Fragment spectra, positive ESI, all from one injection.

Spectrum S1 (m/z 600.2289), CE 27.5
Dominant (>60%) | 71.0498 [C4H7O+] 85.0290 [C4H5O2+]
Major (25-60%) | 107.0495 [C7H7O+] 129.0547 [C6H9O3+] 163.0390 [C9H7O3+] 257.0807 [C15H13O4+]
Minor (5-25%) | 57.0343 [C3H5O+] 75.0448 [C3H7O2+] 83.0497 [C5H7O+] 97.0289 [C5H5O2+] 135.0440 [C8H7O2+] 147.0652 [C6H11O4+] 275.0912 [C15H15O5+] 403.1380
Trace (<5%) | 55.0549 69.0342 [C4H5O+] 70.0660 73.0290 81.0340 86.0606 87.0446 99.0442 111.0446 [C6H7O2+] 121.0653 127.0389 137.0599 145.0494 151.0392 164.0916 [C6H14NO4+] 181.0495 188.0914 229.0860 281.0831 299.0913 323.0918 367.1179
Result: Likely formula C27H34O14 ([M+NH4]+, ion C27H38NO14+). Confidence 0.99.

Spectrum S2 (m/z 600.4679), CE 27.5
Dominant (>60%) | 89.0602 [C4H9O2+] 133.0860 [C6H13O3+]
Major (25-60%) | 57.0707 [C4H9+] 71.0862 [C5H11+] 93.0702 [C7H9+] 119.0858 [C9H11+] 130.0866
Minor (5-25%) | 55.0550 [C4H7+] 67.0549 [C5H7+] 69.0706 [C5H9+] 73.0655 [C4H9O+] 81.0704 [C6H9+] 85.1017 [C6H13+] 87.0445 [C4H7O2+] 91.0549 [C7H7+] 95.0499 [C6H7O+] 95.0860 [C7H11+] 105.0703 [C8H9+] 107.0860 [C8H11+] 109.0652 [C7H9O+] 109.1016 [C8H13+] 121.1018 [C9H13+] 131.0859 [C10H11+] 133.1014 [C10H13+] 143.0855 [C11H11+] 145.1014 [C11H13+] 155.0859 [C12H11+] 156.0939 157.1017 [C12H13+] 159.1169 [C12H15+] 171.1168 [C13H15+] 173.1329 [C13H17+] 177.1124 [C8H17O4+] 181.1012 [C14H13+] 185.1333 [C14H17+] 415.2529
Result: The ion is C30H66NO10+. Confidence 1.00.

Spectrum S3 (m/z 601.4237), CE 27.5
Dominant (>60%) | 221.1535 [C14H21O2+]
Major (25-60%) | 93.0704 [C7H9+] 105.0702 [C8H9+] 119.0858 [C9H11+] 145.1009 [C11H13+] 165.0908 [C10H13O2+]
Minor (5-25%) | 55.0549 [C4H7+] 67.0549 [C5H7+] 79.0548 [C6H7+] 81.0706 [C6H9+] 91.0547 [C7H7+] 95.0497 [C6H7O+] 95.0860 [C7H11+] 107.0855 [C8H11+] 109.0652 [C7H9O+] 109.1018 [C8H13+] 121.1015 [C9H13+] 123.0807 [C8H11O+] 129.0703 [C10H9+] 131.0858 [C10H11+] 133.1013 [C10H13+] 135.0804 [C9H11O+] 137.0960 [C9H13O+] 143.0855 [C11H11+] 147.0805 [C10H11O+] 151.0757 [C9H11O2+] 157.1010 [C12H13+] 159.1174 [C12H15+] 163.1121 [C11H15O+] 169.1009 [C13H13+] 171.1170 [C13H15+] 181.1227 [C11H17O2+] 197.1323 [C15H17+] 203.1434 [C14H19O+] 583.4156 [C40H55O3+] 601.4233 [C40H57O4+ (precursor)]
Result: The ion is C40H57O4+. Likely class: Prenol lipids. Confidence 1.00.

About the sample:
Species named by the depositors: Marchantia polymorpha
Mass spectrometer: Q Exactive
Study: Reference metabolome of Marchantia polymorpha, several tissues, redundant spectra removed
